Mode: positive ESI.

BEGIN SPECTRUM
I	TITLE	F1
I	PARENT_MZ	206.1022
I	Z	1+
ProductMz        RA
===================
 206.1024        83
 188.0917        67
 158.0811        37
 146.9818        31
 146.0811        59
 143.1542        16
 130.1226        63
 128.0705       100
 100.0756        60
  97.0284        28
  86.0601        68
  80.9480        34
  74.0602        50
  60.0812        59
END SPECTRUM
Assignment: Ion formula C8H16NO5+; adduct and structure open. (p = 1.00). Eluted at 0.2 min.
Assigned peaks: 206.1024 = precursor; 188.0917 = C8H14NO4+; 158.0811 = C7H12NO3+; 146.0811 = C6H12NO3+; 128.0705 = C6H10NO2+; 100.0756 = C5H10NO+; 97.0284 = C5H5O2+; 86.0601 = C4H8NO+; 74.0602 = C3H8NO+; 60.0812 = C3H10N+

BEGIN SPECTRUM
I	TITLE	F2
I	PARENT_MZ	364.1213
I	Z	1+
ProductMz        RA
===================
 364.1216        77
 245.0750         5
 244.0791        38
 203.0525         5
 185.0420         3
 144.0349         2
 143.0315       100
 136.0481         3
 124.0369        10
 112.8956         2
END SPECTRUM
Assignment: C12H23NNaO10+; most likely C12H23NO10 as [M+Na]+. No structure assigned. (p = 0.99). Eluted at 0.3 min.
Assigned peaks: 364.1216 = precursor; 244.0791 = C8H15NNaO6+; 203.0525 = C6H12NaO6+; 143.0315 = C4H8NaO4+; 124.0369 = C4H7NNaO2+

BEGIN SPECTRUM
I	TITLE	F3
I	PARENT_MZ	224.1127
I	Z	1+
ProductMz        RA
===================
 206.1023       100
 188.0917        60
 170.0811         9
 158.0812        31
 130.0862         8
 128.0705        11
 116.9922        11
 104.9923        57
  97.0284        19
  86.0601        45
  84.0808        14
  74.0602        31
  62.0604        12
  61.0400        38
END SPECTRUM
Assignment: C8H18NO6+; most likely C8H17NO6 as [M+H]+. No structure assigned. Class: Organooxygen compounds. (p = 0.99). Eluted at 0.3 min.
Assigned peaks: 206.1023 = C8H16NO5+; 188.0917 = C8H14NO4+; 170.0811 = C8H12NO3+; 158.0812 = C7H12NO3+; 130.0862 = C6H12NO2+; 128.0705 = C6H10NO2+; 97.0284 = C5H5O2+; 86.0601 = C4H8NO+; 84.0808 = C5H10N+; 74.0602 = C3H8NO+; 62.0604 = C2H8NO+

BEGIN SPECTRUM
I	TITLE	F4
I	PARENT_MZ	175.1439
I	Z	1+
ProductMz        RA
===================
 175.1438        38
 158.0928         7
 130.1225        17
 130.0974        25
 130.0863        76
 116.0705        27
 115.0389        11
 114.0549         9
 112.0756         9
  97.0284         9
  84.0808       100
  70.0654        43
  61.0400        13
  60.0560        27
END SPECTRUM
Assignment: Ion formula C8H19N2O2+; adduct and structure open. Class: Carboxylic acids and derivatives. (p = 1.00). Eluted at 0.3 min.
Assigned peaks: 175.1438 = precursor; 130.1225 = C7H16NO+; 130.0863 = C6H12NO2+; 116.0705 = C5H10NO2+; 112.0756 = C6H10NO+; 84.0808 = C5H10N+; 70.0654 = C4H8N+

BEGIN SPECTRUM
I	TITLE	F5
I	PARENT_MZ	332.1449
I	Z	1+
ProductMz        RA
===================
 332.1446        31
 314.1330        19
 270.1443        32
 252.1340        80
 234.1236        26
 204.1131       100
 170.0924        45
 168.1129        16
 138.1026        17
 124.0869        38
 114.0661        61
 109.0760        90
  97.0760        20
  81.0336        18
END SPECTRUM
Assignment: C13H22N3O7+; most likely C13H21N3O7 as [M+H]+. No structure assigned. (p = 0.99). Eluted at 0.3 min.
Assigned peaks: 332.1446 = precursor; 270.1443 = C12H20N3O4+; 252.1340 = C12H18N3O3+; 234.1236 = C12H16N3O2+; 204.1131 = C11H14N3O+; 170.0924 = C7H12N3O2+; 168.1129 = C8H14N3O+; 138.1026 = C7H12N3+; 124.0869 = C6H10N3+; 114.0661 = C4H8N3O+; 109.0760 = C6H9N2+; 97.0760 = C5H9N2+; 81.0336 = C5H5O+
Ranked candidates for C13H21N3O7 [M+H]+: Cn1cnc(CC(NCC2(O)OC(CO)C(O)C2O)C(=O)O)c1 (in silico): 7%; Cn1cnc(CC(NCC(=O)C(O)C(O)C(O)CO)C(=O)O)c1 (in silico): 4%; other: 89%

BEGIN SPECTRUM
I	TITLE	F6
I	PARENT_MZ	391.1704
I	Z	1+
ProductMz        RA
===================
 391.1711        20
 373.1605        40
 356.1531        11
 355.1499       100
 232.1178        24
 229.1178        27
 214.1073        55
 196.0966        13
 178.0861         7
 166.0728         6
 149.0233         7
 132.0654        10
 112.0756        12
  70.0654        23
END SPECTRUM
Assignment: C16H27N2O9+; most likely C16H26N2O9 as [M+H]+. No structure assigned. Class: Carboxylic acids and derivatives. (p = 0.98). Eluted at 0.3 min.
Assigned peaks: 391.1711 = precursor; 373.1605 = C16H25N2O8+; 355.1499 = C16H23N2O7+; 232.1178 = C10H18NO5+; 229.1178 = C10H17N2O4+; 214.1073 = C10H16NO4+; 196.0966 = C10H14NO3+; 178.0861 = C10H12NO2+; 149.0233 = C8H5O3+; 132.0654 = C5H10NO3+; 112.0756 = C6H10NO+; 70.0654 = C4H8N+
Ranked candidates for C16H26N2O9 [M+H]+: O=C(CN1CCCC1C(=O)N1CC(O)CC1C(=O)O)C(O)C(O)C(O)CO (in silico): 15%; other: 85%

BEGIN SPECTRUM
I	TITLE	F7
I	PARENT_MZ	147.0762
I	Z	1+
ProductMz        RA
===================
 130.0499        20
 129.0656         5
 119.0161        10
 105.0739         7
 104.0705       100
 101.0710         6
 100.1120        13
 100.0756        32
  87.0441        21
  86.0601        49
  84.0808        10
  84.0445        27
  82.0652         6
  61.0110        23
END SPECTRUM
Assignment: C5H11N2O3+; most likely C5H10N2O3 as [M+H]+. No structure assigned. (p = 0.94). Eluted at 0.4 min.
Assigned peaks: 130.0499 = C5H8NO3+; 129.0656 = C5H9N2O2+; 104.0705 = C4H10NO2+; 101.0710 = C4H9N2O+; 87.0441 = C4H7O2+; 86.0601 = C4H8NO+; 84.0445 = C4H6NO+
Ranked candidates for C5H10N2O3 [M+H]+: Glutamine, NC(=O)CCC(N)C(=O)O: 15%; 4-Ureido-butyric acid, NC(=O)NCCCC(=O)O: 10%; other: 75%

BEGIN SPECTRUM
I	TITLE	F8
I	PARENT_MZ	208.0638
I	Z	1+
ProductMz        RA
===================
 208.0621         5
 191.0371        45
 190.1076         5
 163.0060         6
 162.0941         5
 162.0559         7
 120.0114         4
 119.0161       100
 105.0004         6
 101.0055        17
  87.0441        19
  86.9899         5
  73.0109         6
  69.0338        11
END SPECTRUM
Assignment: Ion formula C7H14NO4S+; adduct and structure open. Class: Carboxylic acids and derivatives. (p = 1.00). Eluted at 0.4 min.
Assigned peaks: 208.0621 = precursor; 191.0371 = C7H11O4S+; 163.0060 = C5H7O4S+; 119.0161 = C4H7O2S+; 105.0004 = C3H5O2S+; 101.0055 = C4H5OS+; 87.0441 = C4H7O2+; 86.9899 = C3H3OS+; 73.0109 = C3H5S+; 69.0338 = C4H5O+

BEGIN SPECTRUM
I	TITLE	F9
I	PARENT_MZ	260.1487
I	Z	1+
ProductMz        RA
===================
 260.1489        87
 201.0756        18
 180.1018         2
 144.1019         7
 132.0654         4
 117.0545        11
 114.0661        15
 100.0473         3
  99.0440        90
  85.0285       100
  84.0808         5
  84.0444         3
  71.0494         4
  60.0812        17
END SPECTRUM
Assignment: [M+H]+ of CAR 5:1;O, C12H21NO5 (rule-based lipid annotation). Eluted at 0.4 min.
Assigned peaks: 260.1489 = precursor; 201.0756 = C9H13O5+; 144.1019 = C7H14NO2+; 132.0654 = C5H10NO3+; 117.0545 = C5H9O3+; 99.0440 = C5H7O2+; 85.0285 = C4H5O2+; 84.0808 = C5H10N+; 71.0494 = C4H7O+; 60.0812 = C3H10N+

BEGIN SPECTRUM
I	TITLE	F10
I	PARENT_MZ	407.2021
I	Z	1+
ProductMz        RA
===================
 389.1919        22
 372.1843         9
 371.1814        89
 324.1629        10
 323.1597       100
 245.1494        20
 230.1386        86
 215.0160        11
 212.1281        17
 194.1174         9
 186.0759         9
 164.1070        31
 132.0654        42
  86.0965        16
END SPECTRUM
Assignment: C17H31N2O9+; most likely C17H30N2O9 as [M+H]+. No structure assigned. Class: Carboxylic acids and derivatives. (p = 0.97). Eluted at 0.4 min.
Assigned peaks: 389.1919 = C17H29N2O8+; 371.1814 = C17H27N2O7+; 323.1597 = C16H23N2O5+; 245.1494 = C11H21N2O4+; 230.1386 = C11H20NO4+; 212.1281 = C11H18NO3+; 194.1174 = C11H16NO2+; 186.0759 = C8H12NO4+; 164.1070 = C10H14NO+; 132.0654 = C5H10NO3+; 86.0965 = C5H12N+

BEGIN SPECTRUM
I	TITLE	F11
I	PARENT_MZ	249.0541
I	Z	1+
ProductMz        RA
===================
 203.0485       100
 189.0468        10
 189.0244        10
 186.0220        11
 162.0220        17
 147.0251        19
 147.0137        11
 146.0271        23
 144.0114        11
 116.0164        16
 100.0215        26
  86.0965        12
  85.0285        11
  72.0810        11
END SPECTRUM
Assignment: C8H13N2O5S+; most likely C8H12N2O5S as [M+H]+. No structure assigned. Class: Carboxylic acids and derivatives. (p = 0.92). Eluted at 0.4 min.
Assigned peaks: 203.0485 = C7H11N2O3S+; 186.0220 = C7H8NO3S+; 162.0220 = C5H8NO3S+; 146.0271 = C5H8NO2S+; 144.0114 = C5H6NO2S+; 116.0164 = C4H6NOS+; 100.0215 = C4H6NS+; 86.0965 = C5H12N+; 85.0285 = C4H5O2+; 72.0810 = C4H10N+
Ranked candidates for C8H12N2O5S [M+H]+: CC1(C(=O)O)NC(C(=O)NCC(=O)O)CS1 (in silico): 11%; O=C(O)CNC(=O)C1CSCC(C(=O)O)N1 (in silico): 8%; other: 81%

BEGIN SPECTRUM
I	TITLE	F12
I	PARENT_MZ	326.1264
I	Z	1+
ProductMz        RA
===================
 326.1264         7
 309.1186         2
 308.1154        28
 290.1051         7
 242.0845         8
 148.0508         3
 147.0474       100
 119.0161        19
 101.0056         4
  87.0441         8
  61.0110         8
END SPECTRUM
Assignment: C12H24NO7S+; most likely C12H23NO7S as [M+H]+. No structure assigned. (p = 0.86). Eluted at 0.4 min.
Assigned peaks: 326.1264 = precursor; 308.1154 = C12H22NO6S+; 290.1051 = C12H20NO5S+; 242.0845 = C11H16NO3S+; 147.0474 = C6H11O2S+; 119.0161 = C4H7O2S+; 87.0441 = C4H7O2+; 61.0110 = C2H5S+

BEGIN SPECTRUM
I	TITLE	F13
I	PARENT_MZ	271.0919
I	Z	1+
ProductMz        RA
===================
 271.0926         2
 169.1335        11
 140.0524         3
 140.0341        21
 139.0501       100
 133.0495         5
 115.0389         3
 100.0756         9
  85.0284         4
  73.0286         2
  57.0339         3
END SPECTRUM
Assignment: C11H15N2O6+; most likely C11H14N2O6 as [M+H]+. No structure assigned. (p = 0.85). Eluted at 0.4 min.
Assigned peaks: 271.0926 = precursor; 140.0341 = C6H6NO3+; 139.0501 = C6H7N2O2+; 133.0495 = C5H9O4+; 100.0756 = C5H10NO+
Ranked candidates for C11H14N2O6 [M+H]+: 1 Beta-ribofuranosylpyridin-4-one 3-carboxamide, NC(=O)c1cn(C2OC(CO)C(O)C2O)ccc1=O: 14%; NC(=O)c1cccn(C2OC(CO)C(O)C2O)c1=O: 6%; other: 80%

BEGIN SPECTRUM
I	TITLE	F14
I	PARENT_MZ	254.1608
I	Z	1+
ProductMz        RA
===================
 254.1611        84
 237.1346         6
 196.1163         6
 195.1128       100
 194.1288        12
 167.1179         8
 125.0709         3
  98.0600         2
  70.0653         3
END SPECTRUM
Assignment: Ion formula C11H20N5O2+; adduct and structure open. Class: Carboxylic acids and derivatives. (p = 1.00). Eluted at 0.4 min.
Assigned peaks: 254.1611 = precursor; 237.1346 = C11H17N4O2+; 195.1128 = C10H15N2O2+; 194.1288 = C10H16N3O+; 167.1179 = C9H15N2O+

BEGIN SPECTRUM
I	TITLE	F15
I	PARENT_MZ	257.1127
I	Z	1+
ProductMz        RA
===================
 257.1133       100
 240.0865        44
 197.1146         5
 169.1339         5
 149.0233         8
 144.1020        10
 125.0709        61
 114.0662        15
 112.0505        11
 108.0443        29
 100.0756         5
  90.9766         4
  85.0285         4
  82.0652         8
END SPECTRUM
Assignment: C11H17N2O5+; most likely C11H16N2O5 as [M+H]+. No structure assigned. (p = 0.80). Eluted at 0.4 min.
Assigned peaks: 257.1133 = precursor; 240.0865 = C11H14NO5+; 169.1339 = C9H17N2O+; 149.0233 = C8H5O3+; 144.1020 = C7H14NO2+; 125.0709 = C6H9N2O+; 108.0443 = C6H6NO+; 100.0756 = C5H10NO+; 85.0285 = C4H5O2+; 82.0652 = C5H8N+
Ranked candidates for C11H16N2O5 [M+H]+: 1-(beta-Ribofuranosyl)-1,4-dihydronicotinamide, NC(=O)C1=CN(C2OC(CO)C(O)C2O)C=CC1: 45%; other: 55%

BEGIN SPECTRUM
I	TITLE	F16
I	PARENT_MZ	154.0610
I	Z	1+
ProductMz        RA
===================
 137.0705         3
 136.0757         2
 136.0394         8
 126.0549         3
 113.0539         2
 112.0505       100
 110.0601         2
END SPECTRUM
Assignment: C6H8N3O2+; most likely C6H7N3O2 as [M+H]+. No structure assigned. (p = 0.96). Eluted at 0.5 min.
Assigned peaks: 112.0505 = C4H6N3O+
Ranked candidates for C6H7N3O2 [M+H]+: N-(2-oxo-1H-pyrimidin-6-yl)acetamide, CC(=O)Nc1ccnc(=O)[nH]1: 48%; other: 52%

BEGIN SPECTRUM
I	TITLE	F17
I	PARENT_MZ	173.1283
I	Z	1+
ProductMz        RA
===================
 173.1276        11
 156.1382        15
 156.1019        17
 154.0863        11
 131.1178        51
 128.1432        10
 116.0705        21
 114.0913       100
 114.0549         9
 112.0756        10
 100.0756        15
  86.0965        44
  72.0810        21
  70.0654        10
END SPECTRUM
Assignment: Ion formula C8H17N2O2+; adduct and structure open. Class: Carboxylic acids and derivatives. (p = 1.00). Eluted at 0.5 min.
Assigned peaks: 173.1276 = precursor; 156.1019 = C8H14NO2+; 131.1178 = C6H15N2O+; 116.0705 = C5H10NO2+; 114.0913 = C6H12NO+; 114.0549 = C5H8NO2+; 112.0756 = C6H10NO+; 100.0756 = C5H10NO+; 86.0965 = C5H12N+; 72.0810 = C4H10N+; 70.0654 = C4H8N+

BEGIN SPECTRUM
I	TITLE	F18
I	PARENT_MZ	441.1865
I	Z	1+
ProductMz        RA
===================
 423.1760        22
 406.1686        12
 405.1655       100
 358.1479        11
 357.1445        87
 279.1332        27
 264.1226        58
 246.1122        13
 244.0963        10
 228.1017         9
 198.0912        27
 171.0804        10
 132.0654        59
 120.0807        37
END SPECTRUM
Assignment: C20H29N2O9+; most likely C20H28N2O9 as [M+H]+. No structure assigned. Class: Carboxylic acids and derivatives. (p = 0.99). Eluted at 0.5 min.
Assigned peaks: 423.1760 = C20H27N2O8+; 405.1655 = C20H25N2O7+; 357.1445 = C19H21N2O5+; 279.1332 = C14H19N2O4+; 264.1226 = C14H18NO4+; 246.1122 = C14H16NO3+; 244.0963 = C14H14NO3+; 228.1017 = C14H14NO2+; 198.0912 = C13H12NO+; 171.0804 = C12H11O+; 132.0654 = C5H10NO3+; 120.0807 = C8H10N+
Ranked candidates for C20H28N2O9 [M+H]+: O=C(CNC(Cc1ccccc1)C(=O)N1CC(O)CC1C(=O)O)C(O)C(O)C(O)CO (in silico): 19%; other: 81%

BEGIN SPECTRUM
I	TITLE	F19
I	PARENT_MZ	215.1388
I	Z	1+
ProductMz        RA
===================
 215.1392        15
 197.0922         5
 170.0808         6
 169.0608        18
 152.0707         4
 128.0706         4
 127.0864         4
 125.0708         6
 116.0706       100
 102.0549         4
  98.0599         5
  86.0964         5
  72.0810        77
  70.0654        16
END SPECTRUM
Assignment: [M+H]+ of C10H18N2O3. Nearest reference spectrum Valylproline, CC(C)C(N)C(=O)N1CCCC1C(=O)O; the fit is partial, so an isomer is as likely. Compound class: Organic acids and derivatives > Carboxylic acids and derivatives. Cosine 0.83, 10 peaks. Eluted at 0.5 min.
Assigned peaks: 215.1392 = precursor; 170.0808 = C8H12NO3+; 152.0707 = C8H10NO2+; 127.0864 = C6H11N2O+; 125.0708 = C6H9N2O+; 116.0706 = C5H10NO2+; 86.0964 = C5H12N+; 72.0810 = C4H10N+; 70.0654 = C4H8N+

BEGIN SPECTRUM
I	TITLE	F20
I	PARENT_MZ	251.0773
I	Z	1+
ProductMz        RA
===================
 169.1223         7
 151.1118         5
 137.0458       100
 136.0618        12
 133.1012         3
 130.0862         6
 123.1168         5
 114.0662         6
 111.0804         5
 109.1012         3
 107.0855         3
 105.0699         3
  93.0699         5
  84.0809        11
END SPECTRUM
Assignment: Ion formula C10H11N4O4+; adduct and structure open. (p = 0.94). Eluted at 0.5 min.
Assigned peaks: 137.0458 = C5H5N4O+; 114.0662 = C4H8N3O+; 111.0804 = C7H11O+; 93.0699 = C7H9+
Ranked candidates: Inosine, O=c1nc[nH]c2c1ncn2C1OC(CO)C(O)C1O as [M+H-H2O]+: 30%; O=c1[nH]cnc2c1ncn2C1OC(CO)=CC1O as [M+H]+: 10%; O=c1[nH]cnc2c1ncn2C1C=C(O)C(CO)O1 as [M+H]+ (in silico): 4%; other: 56%

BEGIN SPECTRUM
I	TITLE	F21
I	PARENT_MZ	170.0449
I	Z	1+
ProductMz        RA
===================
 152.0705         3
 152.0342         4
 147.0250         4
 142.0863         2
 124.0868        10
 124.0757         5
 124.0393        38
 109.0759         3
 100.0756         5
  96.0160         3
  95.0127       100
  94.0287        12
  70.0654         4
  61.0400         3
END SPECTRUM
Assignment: C7H7NO4, seen as [M+H]+; assigned to N-(2-furoyl)glycine, O=C(O)CNC(=O)c1ccco1. Class: Carboxylic acids and derivatives. (p = 0.94). Eluted at 0.6 min.
Assigned peaks: 124.0393 = C6H6NO2+; 95.0127 = C5H3O2+ from *C(=O)c1ccco1; 94.0287 = C5H4NO+
Ranked candidates for C7H7NO4 [M+H]+: N-(2-furoyl)glycine, O=C(O)CNC(=O)c1ccco1: 94%; other: 6%

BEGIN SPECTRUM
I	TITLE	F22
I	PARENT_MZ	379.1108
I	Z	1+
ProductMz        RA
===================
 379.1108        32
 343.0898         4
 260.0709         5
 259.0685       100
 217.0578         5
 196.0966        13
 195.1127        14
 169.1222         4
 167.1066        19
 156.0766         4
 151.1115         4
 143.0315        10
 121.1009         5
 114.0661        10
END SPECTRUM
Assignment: C15H20N2NaO8+; most likely C15H20N2O8 as [M+Na]+. No structure assigned. (p = 0.96). Eluted at 0.6 min.
Assigned peaks: 379.1108 = precursor; 259.0685 = C11H12N2NaO4+; 217.0578 = C9H10N2NaO3+; 196.0966 = C10H14NO3+; 195.1127 = C10H15N2O2+; 167.1066 = C10H15O2+; 143.0315 = C4H8NaO4+; 121.1009 = C9H13+

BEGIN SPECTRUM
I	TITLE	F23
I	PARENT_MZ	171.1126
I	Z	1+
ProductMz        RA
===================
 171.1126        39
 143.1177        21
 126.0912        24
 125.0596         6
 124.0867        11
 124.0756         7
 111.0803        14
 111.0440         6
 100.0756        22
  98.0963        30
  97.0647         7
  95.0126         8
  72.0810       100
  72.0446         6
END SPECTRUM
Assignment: Ion formula C8H15N2O2+; adduct and structure open. (p = 1.00). Eluted at 0.7 min.
Assigned peaks: 171.1126 = precursor; 143.1177 = C7H15N2O+; 126.0912 = C7H12NO+; 125.0596 = C7H9O2+; 124.0756 = C7H10NO+; 111.0803 = C7H11O+; 111.0440 = C6H7O2+; 100.0756 = C5H10NO+; 98.0963 = C6H12N+; 97.0647 = C6H9O+; 72.0810 = C4H10N+; 72.0446 = C3H6NO+

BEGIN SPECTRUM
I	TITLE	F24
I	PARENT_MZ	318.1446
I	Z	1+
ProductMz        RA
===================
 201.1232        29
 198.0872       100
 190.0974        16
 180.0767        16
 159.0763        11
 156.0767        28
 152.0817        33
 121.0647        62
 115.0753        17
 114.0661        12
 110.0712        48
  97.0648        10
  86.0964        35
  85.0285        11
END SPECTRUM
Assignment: Best ion formula, uncertain: C16H20N3O4+. Class: Carboxylic acids and derivatives. (p = 0.86). Eluted at 0.7 min.
Assigned peaks: 198.0872 = C8H12N3O3+; 190.0974 = C10H12N3O+; 180.0767 = C8H10N3O2+; 159.0763 = C6H11N2O3+; 156.0767 = C6H10N3O2+; 152.0817 = C7H10N3O+; 121.0647 = C8H9O+; 115.0753 = C6H11O2+; 114.0661 = C4H8N3O+; 110.0712 = C5H8N3+; 97.0648 = C6H9O+; 86.0964 = C5H12N+; 85.0285 = C4H5O2+

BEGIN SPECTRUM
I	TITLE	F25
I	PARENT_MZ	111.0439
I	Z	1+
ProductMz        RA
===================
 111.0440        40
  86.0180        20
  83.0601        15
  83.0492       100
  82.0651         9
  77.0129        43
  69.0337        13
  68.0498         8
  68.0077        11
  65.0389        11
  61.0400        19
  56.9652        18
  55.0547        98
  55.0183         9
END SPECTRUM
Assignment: Ion formula C6H7O2+; adduct and structure open. Possibly formed in the source. (p = 0.98). Eluted at 0.7 min.
Assigned peaks: 111.0440 = precursor; 83.0492 = C5H7O+; 69.0337 = C4H5O+; 65.0389 = C5H5+; 55.0547 = C4H7+; 55.0183 = C3H3O+

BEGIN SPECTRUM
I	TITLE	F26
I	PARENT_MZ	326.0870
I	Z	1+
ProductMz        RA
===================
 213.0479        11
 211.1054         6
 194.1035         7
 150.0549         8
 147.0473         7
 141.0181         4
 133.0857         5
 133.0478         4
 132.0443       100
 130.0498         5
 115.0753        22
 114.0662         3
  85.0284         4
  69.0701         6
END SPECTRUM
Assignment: C14H16NO8+; most likely C14H15NO8 as [M+H]+. No structure assigned. Class: Organooxygen compounds. (p = 0.92). Eluted at 0.7 min.
Assigned peaks: 150.0549 = C8H8NO2+; 132.0443 = C8H6NO+; 130.0498 = C5H8NO3+; 115.0753 = C6H11O2+; 69.0701 = C5H9+
Ranked candidates for C14H15NO8 [M+H]+: O=C1Nc2ccccc2C1OC1OC(C(=O)O)C(O)C(O)C1O (in silico): 8%; Dihyroxy-1H-indole glucuronide I, O=C(O)C1OC(Oc2cc3[nH]ccc3cc2O)C(O)C(O)C1O: 3%; other: 89%

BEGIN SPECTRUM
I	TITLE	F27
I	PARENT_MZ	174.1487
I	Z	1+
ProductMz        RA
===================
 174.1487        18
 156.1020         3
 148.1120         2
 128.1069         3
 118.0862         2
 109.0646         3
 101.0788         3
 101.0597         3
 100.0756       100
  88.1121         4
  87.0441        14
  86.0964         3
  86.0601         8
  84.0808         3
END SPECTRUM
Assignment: C9H20NO2+; most likely C9H19NO2 as [M+H]+. No structure assigned. (p = 0.94). Eluted at 0.8 min.
Assigned peaks: 174.1487 = precursor; 100.0756 = C5H10NO+; 88.1121 = C5H14N+; 87.0441 = C4H7O2+; 86.0601 = C4H8NO+

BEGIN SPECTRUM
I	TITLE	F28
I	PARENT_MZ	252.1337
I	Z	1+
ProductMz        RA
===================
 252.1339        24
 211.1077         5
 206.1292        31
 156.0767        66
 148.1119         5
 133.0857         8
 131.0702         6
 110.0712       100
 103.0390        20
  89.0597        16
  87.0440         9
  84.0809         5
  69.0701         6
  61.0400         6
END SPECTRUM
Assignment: C12H18N3O3+; most likely C12H17N3O3 as [M+H]+. No structure assigned. Class: Carboxylic acids and derivatives. (p = 0.96). Eluted at 0.8 min.
Assigned peaks: 252.1339 = precursor; 211.1077 = C10H15N2O3+; 206.1292 = C11H16N3O+; 156.0767 = C6H10N3O2+; 148.1119 = C10H14N+; 131.0702 = C6H11O3+; 110.0712 = C5H8N3+; 103.0390 = C4H7O3+; 87.0440 = C4H7O2+; 84.0809 = C5H10N+; 69.0701 = C5H9+
Ranked candidates for C12H17N3O3 [M+H]+: CCCC=CC(=O)NC(Cc1cnc[nH]1)C(=O)O (in silico): 17%; other: 83%

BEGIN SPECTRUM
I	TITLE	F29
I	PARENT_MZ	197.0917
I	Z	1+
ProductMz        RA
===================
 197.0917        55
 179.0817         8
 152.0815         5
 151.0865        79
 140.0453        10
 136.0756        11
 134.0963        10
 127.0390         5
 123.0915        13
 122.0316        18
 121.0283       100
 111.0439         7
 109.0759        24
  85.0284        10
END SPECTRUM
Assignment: Ion formula C9H13N2O3+; adduct and structure open. (p = 0.99). Eluted at 0.9 min.
Assigned peaks: 197.0917 = precursor; 179.0817 = C9H11N2O2+; 151.0865 = C8H11N2O+; 136.0756 = C8H10NO+; 127.0390 = C6H7O3+; 123.0915 = C7H11N2+; 121.0283 = C7H5O2+; 111.0439 = C6H7O2+; 109.0759 = C6H9N2+; 85.0284 = C4H5O2+

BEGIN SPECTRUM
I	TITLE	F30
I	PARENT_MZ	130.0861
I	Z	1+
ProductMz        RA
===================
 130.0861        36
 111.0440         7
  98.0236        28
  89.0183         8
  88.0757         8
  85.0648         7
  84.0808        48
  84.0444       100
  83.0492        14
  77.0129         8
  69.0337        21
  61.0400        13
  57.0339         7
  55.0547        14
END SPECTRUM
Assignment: C6H12NO2+; most likely C6H11NO2 as [M+H]+. No structure assigned. (p = 0.79). Eluted at 0.9 min.
Assigned peaks: 130.0861 = precursor; 88.0757 = C4H10NO+; 85.0648 = C5H9O+; 84.0808 = C5H10N+; 84.0444 = C4H6NO+; 83.0492 = C5H7O+; 69.0337 = C4H5O+; 57.0339 = C3H5O+; 55.0547 = C4H7+

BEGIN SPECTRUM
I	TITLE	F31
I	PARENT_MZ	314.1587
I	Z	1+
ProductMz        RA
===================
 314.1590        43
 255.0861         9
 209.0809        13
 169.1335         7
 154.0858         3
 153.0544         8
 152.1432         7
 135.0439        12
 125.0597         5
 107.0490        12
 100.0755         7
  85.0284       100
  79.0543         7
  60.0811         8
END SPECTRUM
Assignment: Ion formula C15H24NO6+; adduct and structure open. Class: Fatty Acyls. (p = 1.00). Eluted at 1.0 min.
Assigned peaks: 314.1590 = precursor; 255.0861 = C12H15O6+; 209.0809 = C11H13O4+; 153.0544 = C8H9O3+; 152.1432 = C10H18N+; 135.0439 = C8H7O2+; 125.0597 = C7H9O2+; 107.0490 = C7H7O+; 100.0755 = C5H10NO+; 85.0284 = C4H5O2+; 79.0543 = C6H7+; 60.0811 = C3H10N+

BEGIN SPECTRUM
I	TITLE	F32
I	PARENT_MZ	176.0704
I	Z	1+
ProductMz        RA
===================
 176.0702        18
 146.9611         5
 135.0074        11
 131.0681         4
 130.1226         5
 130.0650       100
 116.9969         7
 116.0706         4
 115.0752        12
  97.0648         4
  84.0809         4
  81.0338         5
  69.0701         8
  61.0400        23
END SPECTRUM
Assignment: C10H10NO2+; most likely C10H9NO2 as [M+H]+. No structure assigned. (p = 0.97). Eluted at 1.0 min.
Assigned peaks: 176.0702 = precursor; 130.0650 = C9H8N+; 81.0338 = C5H5O+
Ranked candidates for C10H9NO2 [M+H]+: Indole-3-acetic acid, O=C(O)Cc1c[nH]c2ccccc12: 14%; other: 86%

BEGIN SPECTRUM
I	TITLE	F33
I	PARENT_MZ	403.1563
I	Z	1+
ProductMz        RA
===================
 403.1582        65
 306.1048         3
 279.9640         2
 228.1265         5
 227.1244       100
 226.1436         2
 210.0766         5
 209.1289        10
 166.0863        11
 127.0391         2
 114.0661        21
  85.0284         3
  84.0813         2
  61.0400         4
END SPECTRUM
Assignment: C16H28NaO10+; most likely C16H28O10 as [M+Na]+. No structure assigned. This ion alone may not settle the call. (p = 0.92). Eluted at 1.0 min.
Assigned peaks: 403.1582 = precursor; 227.1244 = C10H20NaO4+

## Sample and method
Source: Homo sapiens
Mass spectrometer: Q Exactive
Sample metadata: material: urine; method: C18 RP-UHPLC, positive mode, Q Exactive; clinical group: type 1 diabetes, overweight
Dataset: IIN - Seed Urine Data
Repository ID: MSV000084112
